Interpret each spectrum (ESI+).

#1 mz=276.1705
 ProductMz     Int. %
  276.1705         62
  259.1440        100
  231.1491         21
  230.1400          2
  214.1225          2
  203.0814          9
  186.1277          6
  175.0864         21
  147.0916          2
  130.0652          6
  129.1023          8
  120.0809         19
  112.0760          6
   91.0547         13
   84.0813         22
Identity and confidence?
Composition C15H22N3O2+; not identified further. Likely class: Carboxylic acids and derivatives. (p = 1.00). Eluted at 0.7 min.
Fragment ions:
  276.1705 C15H22N3O2+ (precursor)
  259.1440 C15H19N2O2+ (NH3 lost)
  231.1491 C14H19N2O+ (CH3NO lost)
  203.0814 C11H11N2O2+ (C4H11N lost)
  186.1277 C13H16N+ (C2H6N2O2 lost)
  175.0864 C10H11N2O+
  130.0652 C9H8N+
  129.1023 C6H13N2O+
  120.0809 C8H10N+
  112.0760 C6H10NO+
  91.0547 C7H7+
  84.0813 C5H10N+
Possible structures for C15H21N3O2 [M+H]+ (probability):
  3-(4-aminobutyl)-6-benzylpiperazine-2,5-dione, NCCCCC1NC(=O)C(Cc2ccccc2)NC1=O, p=0.41
  other, p=0.59

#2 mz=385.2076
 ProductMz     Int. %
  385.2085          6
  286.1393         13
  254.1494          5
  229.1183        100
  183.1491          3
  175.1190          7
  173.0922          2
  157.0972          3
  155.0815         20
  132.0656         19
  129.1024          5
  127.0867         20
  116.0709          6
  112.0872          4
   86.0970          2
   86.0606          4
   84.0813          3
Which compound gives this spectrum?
Likely formula C17H28N4O6 ([M+H]+, ion C17H29N4O6+). (p = 1.00). Eluted at 0.7 min.
Fragment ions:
  385.2085 C17H29N4O6+ (precursor)
  286.1393 C12H20N3O5+ (C5H9NO lost)
  254.1494 C12H20N3O3+
  229.1183 C10H17N2O4+
  175.1190 C6H15N4O2+
  155.0815 C7H11N2O2+
  132.0656 C5H10NO3+
  129.1024 C6H13N2O+
  127.0867 C6H11N2O+
  116.0709 C5H10NO2+
Possible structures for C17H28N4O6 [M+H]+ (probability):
  CC(C)C(N)C(=O)NCC(=O)N1CCCC1C(=O)N1CC(O)CC1C(=O)O (in silico), p=0.20
  other, p=0.80

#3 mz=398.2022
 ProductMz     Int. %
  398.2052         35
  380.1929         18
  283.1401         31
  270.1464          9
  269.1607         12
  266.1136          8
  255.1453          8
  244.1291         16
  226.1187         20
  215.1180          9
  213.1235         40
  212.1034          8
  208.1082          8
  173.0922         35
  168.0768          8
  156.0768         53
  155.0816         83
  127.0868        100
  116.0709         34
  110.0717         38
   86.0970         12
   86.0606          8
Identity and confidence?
Likely formula C17H27N5O6 ([M+H]+, ion C17H28N5O6+). Likely class: Polypeptides. (p = 0.97). Eluted at 0.9 min.
Fragment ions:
  398.2052 C17H28N5O6+ (precursor)
  380.1929 C17H26N5O5+ (H2O lost)
  283.1401 C12H19N4O4+
  269.1607 C12H21N4O3+
  266.1136 C12H16N3O4+
  255.1453 C11H19N4O3+
  244.1291 C10H18N3O4+
  226.1187 C10H16N3O3+
  215.1180 C13H15N2O+
  213.1235 C10H17N2O3+
  212.1034 C9H14N3O3+
  208.1082 C10H14N3O2+
  173.0922 C7H13N2O3+
  168.0768 C7H10N3O2+
  156.0768 C6H10N3O2+
  155.0816 C7H11N2O2+
  127.0868 C6H11N2O+
  116.0709 C5H10NO2+
  110.0717 C5H8N3+
  86.0970 C5H12N+
  86.0606 C4H8NO+
Possible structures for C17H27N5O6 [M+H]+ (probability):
  CC(NC(=O)C1CCCN1C(=O)CN)C(=O)NCC(=O)N1CCCC1C(=O)O, p=0.43
  other, p=0.57

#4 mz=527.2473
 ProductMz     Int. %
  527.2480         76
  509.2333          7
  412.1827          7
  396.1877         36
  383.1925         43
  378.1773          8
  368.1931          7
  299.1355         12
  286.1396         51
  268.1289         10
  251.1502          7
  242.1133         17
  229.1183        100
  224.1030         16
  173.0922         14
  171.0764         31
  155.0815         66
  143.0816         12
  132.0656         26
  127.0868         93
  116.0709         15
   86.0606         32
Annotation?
Likely formula C22H34N6O9 ([M+H]+, ion C22H35N6O9+). (p = 0.93). Eluted at 0.9 min.
Fragment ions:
  527.2480 C22H35N6O9+ (precursor)
  509.2333 C22H33N6O8+ (H2O lost)
  412.1827 C17H26N5O7+
  396.1877 C17H26N5O6+
  383.1925 C17H27N4O6+
  286.1396 C12H20N3O5+
  268.1289 C12H18N3O4+
  242.1133 C10H16N3O4+
  229.1183 C10H17N2O4+
  224.1030 C10H14N3O3+
  173.0922 C7H13N2O3+
  171.0764 C7H11N2O3+
  155.0815 C7H11N2O2+
  143.0816 C6H11N2O2+
  132.0656 C5H10NO3+
  127.0868 C6H11N2O+
  116.0709 C5H10NO2+
  86.0606 C4H8NO+
Possible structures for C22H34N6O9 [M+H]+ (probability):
  NCC(=O)N1CCCC1C(=O)NC(CO)C(=O)NCC(=O)N1CCCC1C(=O)N1CC(O)CC1C(=O)O (in silico), p=0.11
  other, p=0.89

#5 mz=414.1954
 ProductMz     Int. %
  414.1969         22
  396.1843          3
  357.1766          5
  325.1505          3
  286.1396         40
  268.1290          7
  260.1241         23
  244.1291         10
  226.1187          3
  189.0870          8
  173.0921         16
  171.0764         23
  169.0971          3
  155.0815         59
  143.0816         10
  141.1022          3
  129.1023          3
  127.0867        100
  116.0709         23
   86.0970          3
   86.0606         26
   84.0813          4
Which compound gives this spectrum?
Likely formula C17H27N5O7 ([M+H]+, ion C17H28N5O7+). (p = 0.91). Eluted at 0.8 min.
Fragment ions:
  414.1969 C17H28N5O7+ (precursor)
  357.1766 C15H25N4O6+ (C2H3NO lost)
  286.1396 C12H20N3O5+
  268.1290 C12H18N3O4+
  260.1241 C10H18N3O5+
  244.1291 C10H18N3O4+
  189.0870 C7H13N2O4+
  173.0921 C7H13N2O3+
  171.0764 C7H11N2O3+
  155.0815 C7H11N2O2+
  143.0816 C6H11N2O2+
  127.0867 C6H11N2O+
  116.0709 C5H10NO2+
  86.0606 C4H8NO+
Possible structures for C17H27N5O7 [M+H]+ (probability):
  CC(NC(=O)CNC(=O)C1CC(O)CN1C(=O)C1CCCN1C(=O)CN)C(=O)O (in silico), p=0.14
  other, p=0.86

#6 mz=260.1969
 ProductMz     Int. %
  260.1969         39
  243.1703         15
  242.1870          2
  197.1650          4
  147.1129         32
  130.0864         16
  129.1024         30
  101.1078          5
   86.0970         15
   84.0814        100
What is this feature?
Putatively H-Lys-Leu-OH (C12H25N3O3, [M+H]+): C(N)CCCC(N)C(=O)NC(CC(C)C)C(=O)O The isomer Lysyl-Isoleucine (CCC(C)C(NC(=O)C(N)CCCCN)C(=O)O) fits about as well. Compound class: Organic acids and derivatives > Carboxylic acids and derivatives. Eluted at 0.8 min.
Fragment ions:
  260.1969 C12H26N3O3+ (precursor)
  243.1703 C12H23N2O3+ (NH3 lost)
  242.1870 C12H24N3O2+ (H2O lost)
  197.1650 C11H21N2O+ (CH5NO2 lost)
  147.1129 C6H15N2O2+
  130.0864 C6H12NO2+
  129.1024 C6H13N2O+
  101.1078 C5H13N2+
  86.0970 C5H12N+
  84.0814 C5H10N+

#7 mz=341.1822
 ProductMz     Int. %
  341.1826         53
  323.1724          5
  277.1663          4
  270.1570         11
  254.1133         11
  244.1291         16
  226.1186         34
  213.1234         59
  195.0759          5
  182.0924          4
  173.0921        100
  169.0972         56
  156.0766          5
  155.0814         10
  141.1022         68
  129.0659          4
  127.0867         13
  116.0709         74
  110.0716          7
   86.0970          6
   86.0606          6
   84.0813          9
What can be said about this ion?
Composition C15H25N4O5+; not identified further. Likely class: Polypeptides. May be an in-source fragment. (p = 0.99). Eluted at 0.9 min.
Fragment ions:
  341.1826 C15H25N4O5+ (precursor)
  323.1724 C15H23N4O4+ (H2O lost)
  277.1663 C14H21N4O2+ (CH2O2 + H2O lost)
  270.1570 C13H22N2O4+•
  254.1133 C11H16N3O4+ (C4H9NO lost)
  244.1291 C10H18N3O4+ (C5H7NO lost)
  226.1186 C10H16N3O3+
  213.1234 C10H17N2O3+
  195.0759 C9H11N2O3+
  173.0921 C7H13N2O3+
  169.0972 C8H13N2O2+
  156.0766 C6H10N3O2+
  155.0814 C7H11N2O2+
  141.1022 C7H13N2O+
  129.0659 C5H9N2O2+
  127.0867 C6H11N2O+
  116.0709 C5H10NO2+
  110.0716 C5H8N3+
  86.0970 C5H12N+
  86.0606 C4H8NO+
  84.0813 C5H10N+

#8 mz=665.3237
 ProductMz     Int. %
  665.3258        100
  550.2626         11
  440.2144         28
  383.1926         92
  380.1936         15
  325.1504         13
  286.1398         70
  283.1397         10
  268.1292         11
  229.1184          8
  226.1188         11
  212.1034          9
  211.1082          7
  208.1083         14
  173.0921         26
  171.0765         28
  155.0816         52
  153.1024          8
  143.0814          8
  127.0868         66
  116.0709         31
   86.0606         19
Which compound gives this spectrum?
Likely formula C29H44N8O10 ([M+H]+, ion C29H45N8O10+). Likely class: Polypeptides. (p = 0.97). Eluted at 0.8 min.
Fragment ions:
  665.3258 C29H45N8O10+ (precursor)
  440.2144 C19H30N5O7+
  268.1292 C12H18N3O4+
  229.1184 C10H17N2O4+
  226.1188 C10H16N3O3+
  212.1034 C9H14N3O3+
  211.1082 C10H15N2O3+
  208.1083 C10H14N3O2+
  173.0921 C7H13N2O3+
  171.0765 C7H11N2O3+
  155.0816 C7H11N2O2+
  153.1024 C8H13N2O+
  143.0814 C6H11N2O2+
  127.0868 C6H11N2O+
  116.0709 C5H10NO2+
  86.0606 C4H8NO+
Possible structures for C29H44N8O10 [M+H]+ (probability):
  CC(NC(=O)C1CCCN1C(=O)CN)C(=O)NCC(=O)N1CCCC1C(=O)N1CC(O)CC1C(=O)NCC(=O)N1CCCC1C(=O)O (in silico), p=0.15
  other, p=0.85

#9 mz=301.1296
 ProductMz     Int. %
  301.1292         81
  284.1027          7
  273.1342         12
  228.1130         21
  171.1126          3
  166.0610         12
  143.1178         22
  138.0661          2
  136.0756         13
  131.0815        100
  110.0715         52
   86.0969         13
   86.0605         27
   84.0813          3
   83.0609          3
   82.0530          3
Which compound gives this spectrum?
Likely formula C15H16N4O3 ([M+H]+, ion C15H17N4O3+). (p = 0.80). Eluted at 0.9 min.
Fragment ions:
  301.1292 C15H17N4O3+ (precursor)
  284.1027 C15H14N3O3+ (NH3 lost)
  273.1342 C14H17N4O2+ (CO lost)
  228.1130 C13H14N3O+ (C2H3NO2 lost)
  166.0610 C7H8N3O2+
  136.0756 C8H10NO+
  131.0815 C5H11N2O2+
  110.0715 C5H8N3+
  86.0969 C5H12N+
  86.0605 C4H8NO+

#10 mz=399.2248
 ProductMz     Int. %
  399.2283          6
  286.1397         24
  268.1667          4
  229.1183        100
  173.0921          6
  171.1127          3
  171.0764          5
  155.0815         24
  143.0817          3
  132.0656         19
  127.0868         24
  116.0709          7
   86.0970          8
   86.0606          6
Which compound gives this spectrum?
Likely formula C18H30N4O6 ([M+H]+, ion C18H31N4O6+). Likely class: Polypeptides. (p = 0.98). Eluted at 0.8 min.
Fragment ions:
  399.2283 C18H31N4O6+ (precursor)
  286.1397 C12H20N3O5+
  229.1183 C10H17N2O4+
  173.0921 C7H13N2O3+
  171.0764 C7H11N2O3+
  155.0815 C7H11N2O2+
  132.0656 C5H10NO3+
  127.0868 C6H11N2O+
  116.0709 C5H10NO2+
  86.0970 C5H12N+
  86.0606 C4H8NO+

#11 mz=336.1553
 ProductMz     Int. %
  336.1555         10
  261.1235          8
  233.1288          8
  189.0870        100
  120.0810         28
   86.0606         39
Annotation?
Likely formula C16H21N3O5 ([M+H]+, ion C16H22N3O5+). Likely class: Carboxylic acids and derivatives. (p = 1.00). Eluted at 0.9 min.
Fragment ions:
  336.1555 C16H22N3O5+ (precursor)
  261.1235 C14H17N2O3+ (C2H5NO2 lost)
  233.1288 C13H17N2O2+
  189.0870 C7H13N2O4+
  120.0810 C8H10N+
  86.0606 C4H8NO+
Possible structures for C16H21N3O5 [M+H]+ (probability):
  NC(Cc1ccccc1)C(=O)N1CC(O)CC1C(=O)NCC(=O)O (in silico), p=0.22
  other, p=0.78

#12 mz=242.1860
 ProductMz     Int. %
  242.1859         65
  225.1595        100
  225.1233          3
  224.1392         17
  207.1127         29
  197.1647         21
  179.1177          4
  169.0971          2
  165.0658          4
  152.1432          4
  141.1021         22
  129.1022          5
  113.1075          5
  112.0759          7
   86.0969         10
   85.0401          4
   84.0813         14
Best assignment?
Likely formula C12H23N3O2 ([M+H]+, ion C12H24N3O2+). (p = 0.72). Eluted at 0.7 min.
Fragment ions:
  242.1859 C12H24N3O2+ (precursor)
  225.1595 C12H21N2O2+ (NH3 lost)
  197.1647 C11H21N2O+ (CH3NO lost)
  152.1432 C10H18N+ (C2H6N2O2 lost)
  141.1021 C7H13N2O+
  129.1022 C6H13N2O+
  113.1075 C6H13N2+
  112.0759 C6H10NO+
  86.0969 C5H12N+
  85.0401 C3H5N2O+
  84.0813 C5H10N+
Possible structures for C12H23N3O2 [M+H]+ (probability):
  3-(4-aminobutyl)-6-(2-methylpropyl)piperazine-2,5-dione, CC(C)CC1NC(=O)C(CCCCN)NC1=O, p=0.23
  3-(4-aminobutyl)-6-[(2S)-butan-2-yl]piperazine-2,5-dione, CCC(C)C1NC(=O)C(CCCCN)NC1=O (in silico), p=0.10
  other, p=0.67

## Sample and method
Species: Alteromonas
Mass spectrometer: Q Exactive
Genotype: wild type
Extract: PPL SPE, not acidified
Medium: iron-supplemented medium
Title: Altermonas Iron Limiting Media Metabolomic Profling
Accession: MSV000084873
